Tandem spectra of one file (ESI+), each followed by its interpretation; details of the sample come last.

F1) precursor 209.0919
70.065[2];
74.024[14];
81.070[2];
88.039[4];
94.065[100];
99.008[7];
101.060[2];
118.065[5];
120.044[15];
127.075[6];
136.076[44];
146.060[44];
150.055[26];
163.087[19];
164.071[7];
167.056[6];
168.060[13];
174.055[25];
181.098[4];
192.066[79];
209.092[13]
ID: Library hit: Kynurenine; C10H12N2O3; [M+H]+; C(C(=O)c1ccccc1N)C(N)C(=O)O. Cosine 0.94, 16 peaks. Observed at 426 s.
Annotated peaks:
  209.092 C10H13N2O3+ (precursor)
  192.066 C10H10NO3+ (NH3 lost)
  174.055 C10H8NO2+ (H2O + NH3 lost)
  164.071 C9H10NO2+ (CH3NO lost)
  163.087 C9H11N2O+ (CH2O2 lost)
  150.055 C8H8NO2+ (C2H5NO lost)
  146.060 C9H8NO+ (CH5NO2 lost)
  136.076 C8H10NO+ (piece *CC(=O)c1ccccc1N)
  120.044 C7H6NO+ (piece *C(=O)c1ccccc1N)
  118.065 C8H8N+ (C2H5NO3 lost)
  99.008 C4H3O3+
  94.065 C6H8N+ (piece *c1ccccc1N)
  88.039 C3H6NO2+
  74.024 C2H4NO2+

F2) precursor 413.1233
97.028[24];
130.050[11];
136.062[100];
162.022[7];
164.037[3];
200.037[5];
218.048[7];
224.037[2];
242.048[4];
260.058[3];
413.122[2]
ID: Ion C15H21N6O6S+, likely [M+H]+ of C15H20N6O6S; structure open. Class: 5'-deoxyribonucleosides. Observed at 424 s.
Annotated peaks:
  413.122 C15H21N6O6S+ (precursor)
  218.048 C8H12NO4S+
  200.037 C8H10NO3S+
  162.022 C5H8NO3S+
  136.062 C5H6N5+
  130.050 C5H8NO3+
  97.028 C5H5O2+
Possible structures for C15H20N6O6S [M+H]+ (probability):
  CC(=O)NC(CSCC1OC(n2cnc3c(N)ncnc32)C(O)C1O)C(=O)O (in silico): 0.22
  something else: 0.78

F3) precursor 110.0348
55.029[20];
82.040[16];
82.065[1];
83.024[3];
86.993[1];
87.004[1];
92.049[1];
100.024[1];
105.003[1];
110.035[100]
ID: Composition C4H4N3O+; not identified further. Observed at 427 s.
Annotated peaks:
  110.035 C4H4N3O+ (precursor)
  83.024 C3H3N2O+ (HCN lost)
  82.040 C3H4N3+ (CO lost)
  55.029 C2H3N2+ (C2HNO lost)

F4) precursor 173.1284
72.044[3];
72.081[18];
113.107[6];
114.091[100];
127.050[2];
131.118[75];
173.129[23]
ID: Putatively N-(4-acetamidobutyl)acetamide (C8H16N2O2, [M+H]+): CC(=O)NCCCCNC(C)=O. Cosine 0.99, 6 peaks. Observed at 428 s.
Annotated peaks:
  173.129 C8H17N2O2+ (precursor)
  131.118 C6H15N2O+ (C2H2O lost)
  114.091 C6H12NO+ (piece *CCCCNC(C)=O)
  113.107 C6H13N2+ (C2H4O2 lost)
  72.081 C4H10N+
  72.044 C3H6NO+

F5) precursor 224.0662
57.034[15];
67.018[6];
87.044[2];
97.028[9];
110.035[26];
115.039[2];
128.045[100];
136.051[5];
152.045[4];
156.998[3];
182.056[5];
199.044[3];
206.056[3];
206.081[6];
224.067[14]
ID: Composition C9H10N3O4+; not identified further. Observed at 424 s.
Annotated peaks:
  224.067 C9H10N3O4+ (precursor)
  182.056 C7H8N3O3+ (C2H2O lost)
  136.051 C6H6N3O+ (C3H4O3 lost)
  128.045 C4H6N3O2+ (C5H4O2 lost)
  110.035 C4H4N3O+
  97.028 C5H5O2+
  67.018 C4H3O+
  57.034 C3H5O+

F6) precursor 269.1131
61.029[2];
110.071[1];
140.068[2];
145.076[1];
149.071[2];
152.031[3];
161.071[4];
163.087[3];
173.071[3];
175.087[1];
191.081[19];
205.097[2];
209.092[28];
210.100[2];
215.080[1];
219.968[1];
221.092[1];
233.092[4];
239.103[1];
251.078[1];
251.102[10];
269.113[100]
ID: Ion C12H17N2O5+, likely [M+H]+ of C12H16N2O5; structure open. Observed at 423 s.
Annotated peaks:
  269.113 C12H17N2O5+ (precursor)
  251.102 C12H15N2O4+ (H2O lost)
  233.092 C12H13N2O3+ (2 H2O lost)
  221.092 C11H13N2O3+ (CH4O2 lost)
  209.092 C10H13N2O3+ (C2H4O2 lost)
  205.097 C11H13N2O2+ (CH2O2 + H2O lost)
  191.081 C10H11N2O2+ (C2H6O3 lost)
  175.087 C10H11N2O+ (C2H6O4 lost)
  173.071 C10H9N2O+ (C2H8O4 lost)
  163.087 C9H11N2O+
  161.071 C9H9N2O+
  149.071 C8H9N2O+
  145.076 C9H9N2+
  61.029 C2H5O2+
Possible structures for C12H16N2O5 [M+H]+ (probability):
  OCC1Cc2nc3c(nc2CO1)COC(CO)C3O (in silico): 0.06
  OCC1Cc2nc3c(nc2CO1)C(O)C(CO)OC3 (in silico): 0.04
  something else: 0.90

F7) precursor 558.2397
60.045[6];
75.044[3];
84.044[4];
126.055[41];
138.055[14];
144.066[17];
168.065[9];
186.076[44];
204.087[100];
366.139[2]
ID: Composition C22H40NO15+; not identified further. Observed at 427 s.
Annotated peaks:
  204.087 C8H14NO5+
  186.076 C8H12NO4+
  168.065 C8H10NO3+
  144.066 C6H10NO3+
  138.055 C7H8NO2+
  126.055 C6H8NO2+
  60.045 C2H6NO+

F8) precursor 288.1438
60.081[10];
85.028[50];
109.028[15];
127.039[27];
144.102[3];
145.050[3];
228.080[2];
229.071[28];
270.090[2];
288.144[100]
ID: Composition C13H22NO6+; not identified further. Observed at 417 s.
Annotated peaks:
  288.144 C13H22NO6+ (precursor)
  229.071 C10H13O6+ (C3H9N lost)
  145.050 C6H9O4+
  144.102 C7H14NO2+
  127.039 C6H7O3+
  109.028 C6H5O2+
  85.028 C4H5O2+
  60.081 C3H10N+

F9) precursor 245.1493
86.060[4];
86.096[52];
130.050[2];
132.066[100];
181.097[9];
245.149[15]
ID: Composition C11H21N2O4+; not identified further. Observed at 419 s.
Annotated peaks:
  245.149 C11H21N2O4+ (precursor)
  181.097 C9H13N2O2+ (C2H8O2 lost)
  132.066 C5H10NO3+
  86.096 C5H12N+

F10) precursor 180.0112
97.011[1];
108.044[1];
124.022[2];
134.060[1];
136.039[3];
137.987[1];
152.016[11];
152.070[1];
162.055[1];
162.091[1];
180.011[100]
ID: Best ion formula, uncertain: C8H6NO2S+. Observed at 426 s.
Annotated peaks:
  180.011 C8H6NO2S+ (precursor)
  152.016 C7H6NOS+ (CO lost)
  136.039 C7H6NO2+ (CS lost)
  124.022 C6H6NS+ (C2O2 lost)
  108.044 C6H6NO+ (C2OS lost)
  97.011 C5H5S+ (C3HNO2 lost)

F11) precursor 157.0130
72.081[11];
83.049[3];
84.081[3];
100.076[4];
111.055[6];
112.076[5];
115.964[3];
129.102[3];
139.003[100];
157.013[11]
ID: Ion C6H5O5+, likely [M+H]+ of C6H4O5; structure open. Observed at 426 s.
Possible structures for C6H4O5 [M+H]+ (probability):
  2,5-Furandicarboxylic acid, O=C(O)c1ccc(C(=O)O)o1: 0.19
  2-hydroxy-6-oxopyran-4-carboxylic acid, O=C(O)c1cc(O)oc(=O)c1: 0.05
  furo[2,3-d][1,3]dioxole-5-carboxylic acid, O=C(O)c1cc2c(o1)OCO2: 0.03
  something else: 0.73

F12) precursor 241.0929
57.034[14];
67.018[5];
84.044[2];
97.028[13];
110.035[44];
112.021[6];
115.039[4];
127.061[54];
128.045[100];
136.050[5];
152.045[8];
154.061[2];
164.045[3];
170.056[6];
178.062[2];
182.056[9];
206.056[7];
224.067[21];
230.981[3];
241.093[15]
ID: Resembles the [M+H]+ spectrum of Acadesine (N=C(O)c1ncn(C2OC(CO)C(O)C2O)c1N, m/z 259.1037); the precursor differs by -H2O. (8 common, 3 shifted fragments) Ion formula C9H13N4O4+. The scaffold is a hypothesis. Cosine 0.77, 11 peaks. Observed at 423 s.
Annotated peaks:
  241.093 C9H13N4O4+ (precursor)
  224.067 C9H10N3O4+ (NH3 lost)
  206.056 C9H8N3O3+ (H2O + NH3 lost)
  170.056 C6H8N3O3+ (C3H5NO lost)
  152.045 C6H6N3O2+ (C3H7NO2 lost)
  136.050 C6H6N3O+
  128.045 C4H6N3O2+
  127.061 C4H7N4O+
  115.039 C5H7O3+
  110.035 C4H4N3O+
  97.028 C5H5O2+
  67.018 C4H3O+
  57.034 C3H5O+

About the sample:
Organism or sample type: Homo sapiens
This injection: method: LC-MS/MS positive, data-dependent MS2 setting IE0; treatment: nonsmokers; material: urine
Data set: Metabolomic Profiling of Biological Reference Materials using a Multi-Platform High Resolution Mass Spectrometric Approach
